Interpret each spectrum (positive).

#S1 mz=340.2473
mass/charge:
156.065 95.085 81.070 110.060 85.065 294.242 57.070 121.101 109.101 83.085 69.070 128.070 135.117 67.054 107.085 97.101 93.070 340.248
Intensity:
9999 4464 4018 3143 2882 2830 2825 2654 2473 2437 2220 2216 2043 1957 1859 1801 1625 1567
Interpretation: Ion formula C19H34NO4+; adduct and structure open. Eluted at 6.3 min.

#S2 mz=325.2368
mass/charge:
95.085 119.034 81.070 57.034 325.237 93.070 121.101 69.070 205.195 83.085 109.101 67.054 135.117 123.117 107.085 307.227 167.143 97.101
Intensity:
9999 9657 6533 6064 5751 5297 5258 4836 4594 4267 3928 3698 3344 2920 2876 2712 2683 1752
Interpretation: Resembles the [M+H-H2O]+ spectrum of MG 16:1 (m/z 311.2581); the precursor differs by +O -H2. 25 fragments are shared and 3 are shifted. Ion formula C19H33O4+. Probably CH2 oxidized to a carbonyl; the site is not known. The link is tentative. Eluted at 6.2 min.

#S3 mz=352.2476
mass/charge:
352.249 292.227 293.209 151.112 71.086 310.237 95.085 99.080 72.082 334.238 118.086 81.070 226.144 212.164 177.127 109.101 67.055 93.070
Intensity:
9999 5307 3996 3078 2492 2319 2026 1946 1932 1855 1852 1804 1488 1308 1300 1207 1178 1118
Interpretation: Ion formula C20H34NO4+; adduct and structure open. Eluted at 6.2 min.

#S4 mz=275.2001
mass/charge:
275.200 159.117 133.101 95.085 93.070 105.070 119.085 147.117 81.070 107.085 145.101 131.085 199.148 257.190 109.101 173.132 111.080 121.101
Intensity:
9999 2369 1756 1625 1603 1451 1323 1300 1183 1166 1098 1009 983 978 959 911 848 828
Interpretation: Ion formula C18H27O2+; adduct and structure open. Eluted at 6.2 min.

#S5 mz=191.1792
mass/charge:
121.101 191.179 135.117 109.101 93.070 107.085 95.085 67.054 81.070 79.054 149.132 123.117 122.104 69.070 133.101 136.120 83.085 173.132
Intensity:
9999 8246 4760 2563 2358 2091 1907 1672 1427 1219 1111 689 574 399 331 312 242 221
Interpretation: Ion formula C14H23+; adduct and structure open. Eluted at 6.2 min.

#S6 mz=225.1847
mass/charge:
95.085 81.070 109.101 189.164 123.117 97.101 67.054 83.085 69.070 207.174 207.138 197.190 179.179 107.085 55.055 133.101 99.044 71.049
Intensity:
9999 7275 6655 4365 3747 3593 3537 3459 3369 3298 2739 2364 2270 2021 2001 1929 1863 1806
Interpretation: Peaks explained: 189.164 C14H21+, 109.101 C8H13+, 95.085 C7H11+, 81.070 C6H9+. Ion formula C14H25O2+; adduct and structure open. Eluted at 6.2 min.

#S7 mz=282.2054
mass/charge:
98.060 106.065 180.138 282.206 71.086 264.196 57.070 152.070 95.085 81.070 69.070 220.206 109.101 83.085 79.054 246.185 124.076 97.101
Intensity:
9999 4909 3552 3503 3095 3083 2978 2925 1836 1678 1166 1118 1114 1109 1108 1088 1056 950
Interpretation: Ion formula C16H28NO3+; adduct and structure open. Eluted at 6.5 min.

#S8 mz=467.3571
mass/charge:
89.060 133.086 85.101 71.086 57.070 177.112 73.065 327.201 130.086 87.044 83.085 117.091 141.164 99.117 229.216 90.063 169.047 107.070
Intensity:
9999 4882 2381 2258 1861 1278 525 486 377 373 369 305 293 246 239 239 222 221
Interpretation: Fragment formulas: 177.112 C8H17O4+, 133.086 C6H13O3+, 89.060 C4H9O2+, 85.101 C6H13+, 71.086 C5H11+, 57.070 C4H9+. Likely formula C24H50O8 ([M+H]+, ion C24H51O8+). Eluted at 6.5 min.
Candidates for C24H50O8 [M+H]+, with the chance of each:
- CCCCCCCCCCOCCOCCOCCOCCOCCOCCOCCO: 47%
- other: 53%

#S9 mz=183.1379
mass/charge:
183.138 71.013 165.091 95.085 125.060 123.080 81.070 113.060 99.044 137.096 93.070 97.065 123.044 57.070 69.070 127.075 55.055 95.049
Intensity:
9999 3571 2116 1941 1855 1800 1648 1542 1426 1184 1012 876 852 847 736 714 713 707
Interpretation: Ion formula C11H19O2+; adduct and structure open. Eluted at 6.5 min.

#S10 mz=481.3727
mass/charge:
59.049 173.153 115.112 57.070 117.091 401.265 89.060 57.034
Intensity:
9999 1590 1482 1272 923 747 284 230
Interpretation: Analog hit: PPG (8) | CC(O)COC(C)COC(C)COC(C)COC(C)COC(C)COC(C)COC(C)CO | [M+H]+ | delta -1.9793 | +CH2 -O. 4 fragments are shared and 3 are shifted. So [M+H]+ of C25H52O8. The link is tentative. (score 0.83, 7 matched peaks). Eluted at 6.6 min.

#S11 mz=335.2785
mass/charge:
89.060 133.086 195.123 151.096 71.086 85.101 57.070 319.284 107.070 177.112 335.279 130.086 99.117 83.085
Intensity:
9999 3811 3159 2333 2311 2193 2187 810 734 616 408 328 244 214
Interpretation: Likely formula C18H38O5 ([M+H]+, ion C18H39O5+). Eluted at 6.5 min.
Candidates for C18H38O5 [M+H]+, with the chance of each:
- 2-[2-[2-(2-decoxyethoxy)ethoxy]ethoxy]ethanol, CCCCCCCCCCOCCOCCOCCOCCO: 44%
- 2-[2-[2-[2-(8-methylnonoxy)ethoxy]ethoxy]ethoxy]ethanol, CC(C)CCCCCCCOCCOCCOCCOCCO: 4%
- 2-[2-[2-[2-(3-methylnonoxy)ethoxy]ethoxy]ethoxy]ethanol, CCCCCCC(C)CCOCCOCCOCCOCCO: 3%
- other: 49%

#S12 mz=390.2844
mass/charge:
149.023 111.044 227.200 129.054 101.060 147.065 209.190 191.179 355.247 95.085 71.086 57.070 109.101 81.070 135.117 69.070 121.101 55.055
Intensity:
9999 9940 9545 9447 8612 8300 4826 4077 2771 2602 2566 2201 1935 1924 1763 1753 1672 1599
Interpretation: Fragments: 227.200 C14H27O2+, 149.023 C8H5O3+, 129.054 C6H9O3+, 111.044 C6H7O2+. Likely formula C20H36O6 ([M+NH4]+, ion C20H40NO6+). Likely class: Fatty Acyls. Eluted at 6.3 min.

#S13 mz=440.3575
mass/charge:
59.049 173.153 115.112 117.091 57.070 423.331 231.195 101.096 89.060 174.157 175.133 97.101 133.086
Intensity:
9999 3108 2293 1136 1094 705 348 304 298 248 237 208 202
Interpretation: Fragments: 173.153 C10H21O2+, 117.091 C6H13O2+, 115.112 C7H15O+, 59.049 C3H7O+. Likely formula C22H46O7 ([M+NH4]+, ion C22H50NO7+). Likely class: Organooxygen compounds. Eluted at 6.2 min.
Candidates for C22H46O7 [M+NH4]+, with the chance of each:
- CCCCOCC(C)OCC(C)OCC(C)OCC(C)OCC(C)OCC(C)O: 29%
- CCCCOC(C)COC(C)COC(C)COC(C)COC(C)COC(C)CO: 18%
- CC(C)COC(C)COC(C)COC(C)COC(C)COC(C)COC(C)CO: 4%
- other: 49%

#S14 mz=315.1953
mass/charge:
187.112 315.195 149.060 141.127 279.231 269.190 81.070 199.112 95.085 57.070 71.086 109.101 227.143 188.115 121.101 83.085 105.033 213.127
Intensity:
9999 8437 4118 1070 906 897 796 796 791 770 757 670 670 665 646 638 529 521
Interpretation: Peaks explained: 187.112 C13H15O+, 149.060 C9H9O2+, 141.127 C9H17O+. Ion formula C20H27O3+; adduct and structure open. Eluted at 6.3 min.

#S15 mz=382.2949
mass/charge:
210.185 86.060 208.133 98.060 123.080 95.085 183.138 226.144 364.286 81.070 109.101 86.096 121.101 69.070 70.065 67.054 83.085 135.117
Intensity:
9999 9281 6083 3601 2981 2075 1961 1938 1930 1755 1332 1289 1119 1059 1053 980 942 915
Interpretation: Assigned ions: 210.185 C13H24NO+, 208.133 C12H18NO2+, 98.060 C5H8NO+, 86.060 C4H8NO+. Ion formula C22H40NO4+; adduct and structure open. Eluted at 6.3 min.

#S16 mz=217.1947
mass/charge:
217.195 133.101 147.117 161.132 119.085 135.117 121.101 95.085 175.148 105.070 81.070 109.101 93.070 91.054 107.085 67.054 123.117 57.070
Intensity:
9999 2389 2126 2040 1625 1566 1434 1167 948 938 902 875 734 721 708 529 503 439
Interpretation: Ion formula C16H25+; adduct and structure open. Eluted at 6.4 min.

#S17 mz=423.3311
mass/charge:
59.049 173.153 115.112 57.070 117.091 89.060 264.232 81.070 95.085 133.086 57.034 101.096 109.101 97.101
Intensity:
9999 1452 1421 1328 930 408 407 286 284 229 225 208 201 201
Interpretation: Peaks explained: 173.153 C10H21O2+, 117.091 C6H13O2+, 115.112 C7H15O+, 89.060 C4H9O2+, 59.049 C3H7O+, 57.070 C4H9+. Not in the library, but it fragments like PPG (7) (CC(O)COC(C)COC(C)COC(C)COC(C)COC(C)COC(C)CO) offset by -1.9793 = +CH2 -O. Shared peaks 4, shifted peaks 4. Likely C22H46O7, observed as [M+H]+. The link is tentative. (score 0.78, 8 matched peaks). Eluted at 6.2 min.

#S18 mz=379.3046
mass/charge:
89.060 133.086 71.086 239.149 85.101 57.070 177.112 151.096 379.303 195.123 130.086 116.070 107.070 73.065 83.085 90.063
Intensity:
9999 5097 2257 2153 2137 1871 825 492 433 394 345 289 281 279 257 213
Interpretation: Ion formula C20H43O6+; adduct and structure open. Eluted at 6.5 min.

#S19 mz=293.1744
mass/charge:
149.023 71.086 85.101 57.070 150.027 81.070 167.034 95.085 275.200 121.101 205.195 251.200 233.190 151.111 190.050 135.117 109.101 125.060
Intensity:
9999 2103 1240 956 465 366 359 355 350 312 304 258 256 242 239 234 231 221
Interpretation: Likely formula C17H24O4 ([M+H]+, ion C17H25O4+). Likely class: Benzene and substituted derivatives. Eluted at 6.6 min.

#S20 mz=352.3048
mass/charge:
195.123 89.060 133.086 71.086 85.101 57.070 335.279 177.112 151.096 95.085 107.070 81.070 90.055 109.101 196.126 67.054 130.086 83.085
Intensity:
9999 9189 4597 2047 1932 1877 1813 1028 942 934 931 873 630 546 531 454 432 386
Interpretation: Likely formula C18H38O5 ([M+NH4]+, ion C18H42NO5+). Eluted at 6.5 min.
Candidates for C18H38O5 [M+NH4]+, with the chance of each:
- 2-[2-[2-(2-decoxyethoxy)ethoxy]ethoxy]ethanol, CCCCCCCCCCOCCOCCOCCOCCO: 44%
- 2-[2-[2-[2-(8-methylnonoxy)ethoxy]ethoxy]ethoxy]ethanol, CC(C)CCCCCCCOCCOCCOCCOCCO: 4%
- other: 52%

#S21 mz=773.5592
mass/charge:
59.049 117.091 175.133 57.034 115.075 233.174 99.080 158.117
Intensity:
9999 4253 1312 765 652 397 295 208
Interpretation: Assigned ions: 175.133 C9H19O3+, 117.091 C6H13O2+, 59.049 C3H7O+. Ion formula C39H81O14+; adduct and structure open. Eluted at 6.4 min.

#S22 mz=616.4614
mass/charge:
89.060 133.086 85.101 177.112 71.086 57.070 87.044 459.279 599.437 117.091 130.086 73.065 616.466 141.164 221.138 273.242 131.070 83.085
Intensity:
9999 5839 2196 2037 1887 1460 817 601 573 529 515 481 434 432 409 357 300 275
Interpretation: Ion formula C30H66NO11+; adduct and structure open. Eluted at 6.5 min.

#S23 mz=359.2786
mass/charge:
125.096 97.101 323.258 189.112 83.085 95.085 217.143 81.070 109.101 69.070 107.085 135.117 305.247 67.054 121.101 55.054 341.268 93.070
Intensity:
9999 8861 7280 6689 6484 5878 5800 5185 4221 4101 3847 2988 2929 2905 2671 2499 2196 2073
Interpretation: Likely formula C20H38O5 ([M+H]+, ion C20H39O5+). Eluted at 6.3 min.

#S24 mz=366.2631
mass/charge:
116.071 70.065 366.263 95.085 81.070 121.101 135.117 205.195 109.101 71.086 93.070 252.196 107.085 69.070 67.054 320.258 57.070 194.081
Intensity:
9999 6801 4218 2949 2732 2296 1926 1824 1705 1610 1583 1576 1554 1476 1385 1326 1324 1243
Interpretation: Likely formula C21H35NO4 ([M+H]+, ion C21H36NO4+). Eluted at 6.4 min.

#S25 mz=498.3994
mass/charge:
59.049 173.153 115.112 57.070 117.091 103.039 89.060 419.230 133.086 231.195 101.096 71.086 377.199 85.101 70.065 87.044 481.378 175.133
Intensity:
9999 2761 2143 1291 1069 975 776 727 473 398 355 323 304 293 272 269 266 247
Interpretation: Main product ions: 173.153 C10H21O2+, 117.091 C6H13O2+, 115.112 C7H15O+, 103.039 C4H7O3+, 59.049 C3H7O+, 57.070 C4H9+. Likely formula C25H52O8 ([M+NH4]+, ion C25H56NO8+). Eluted at 6.5 min.
Candidates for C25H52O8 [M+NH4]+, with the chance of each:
- CCCCOCC(C)OCC(C)OCC(C)OCC(C)OCC(C)OCC(C)OCC(C)O: 36%
- CCCCOC(C)COC(C)COC(C)COC(C)COC(C)COC(C)COC(C)CO: 7%
- CCC(C)OCC(C)OCC(C)OCC(C)OCC(C)OCC(C)OCC(C)OCC(C)O: 5%
- CC(C)COC(C)COC(C)COC(C)COC(C)COC(C)COC(C)COC(C)CO: 4%
- other: 48%

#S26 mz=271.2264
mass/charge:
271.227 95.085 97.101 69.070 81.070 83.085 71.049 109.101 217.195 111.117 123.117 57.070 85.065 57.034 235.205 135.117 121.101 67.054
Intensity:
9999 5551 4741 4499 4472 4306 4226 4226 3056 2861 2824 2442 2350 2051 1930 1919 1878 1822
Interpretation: Main product ions: 97.101 C7H13+, 95.085 C7H11+, 81.070 C6H9+, 69.070 C5H9+. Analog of FA 16:1; mass difference +15.9949, +O. 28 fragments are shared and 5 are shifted. Ion C16H31O3+, neutral C16H30O3. Suggests an extra oxygen (hydroxylated or oxidized form). The scaffold is a hypothesis. Eluted at 6.5 min.

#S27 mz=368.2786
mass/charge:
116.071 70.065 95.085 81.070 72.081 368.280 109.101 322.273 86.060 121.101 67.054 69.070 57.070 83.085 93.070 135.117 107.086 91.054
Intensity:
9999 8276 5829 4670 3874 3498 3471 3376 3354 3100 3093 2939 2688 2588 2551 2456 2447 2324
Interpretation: Ion formula C21H38NO4+; adduct and structure open. Eluted at 6.3 min.

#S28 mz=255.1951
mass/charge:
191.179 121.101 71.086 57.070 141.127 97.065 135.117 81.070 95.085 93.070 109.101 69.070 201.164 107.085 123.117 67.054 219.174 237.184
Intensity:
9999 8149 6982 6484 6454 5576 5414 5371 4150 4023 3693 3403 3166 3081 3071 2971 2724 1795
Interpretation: Fragment formulas: 191.179 C14H23+, 121.101 C9H13+. Ion formula C15H27O3+; adduct and structure open. Eluted at 6.2 min.

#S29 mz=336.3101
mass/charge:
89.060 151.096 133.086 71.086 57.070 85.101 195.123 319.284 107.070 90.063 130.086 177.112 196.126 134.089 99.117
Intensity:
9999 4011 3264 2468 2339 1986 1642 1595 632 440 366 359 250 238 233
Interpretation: Fragments: 151.096 C6H15O4+, 71.086 C5H11+, 57.070 C4H9+. [M+NH4]+ of C18H38O4: Triethylene Glycol Monododecyl Ether, CCCCCCCCCCCCOCCOCCOCCO, or an isomer much like it. Eluted at 6.5 min.
Candidates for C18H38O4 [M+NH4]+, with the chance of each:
- Triethylene Glycol Monododecyl Ether, CCCCCCCCCCCCOCCOCCOCCO: 35%
- 2-[2-[2-(10-methylundecoxy)ethoxy]ethoxy]ethanol, CC(C)CCCCCCCCCOCCOCCOCCO: 6%
- 2-[2-[2-(3-methylundecoxy)ethoxy]ethoxy]ethanol, CCCCCCCCC(C)CCOCCOCCOCCO: 5%
- 2-[2-[2-(9-methylundecoxy)ethoxy]ethoxy]ethanol, CCC(C)CCCCCCCCOCCOCCOCCO: 4%
- 2-[2-[2-(5-methylundecoxy)ethoxy]ethoxy]ethanol, CCCCCCC(C)CCCCOCCOCCOCCO: 3%
- other: 47%

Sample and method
Source given for the study: built environment
Mass spectrometer: Q Exactive
Study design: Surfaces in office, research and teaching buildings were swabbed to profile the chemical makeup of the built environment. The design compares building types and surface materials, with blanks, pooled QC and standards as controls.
Extract: 50% ethanol
Method: C18 positive ESI Q Exactive Plus
Surface location: door_handle_lab
Setting: research building
Material: metal surface swab
Title: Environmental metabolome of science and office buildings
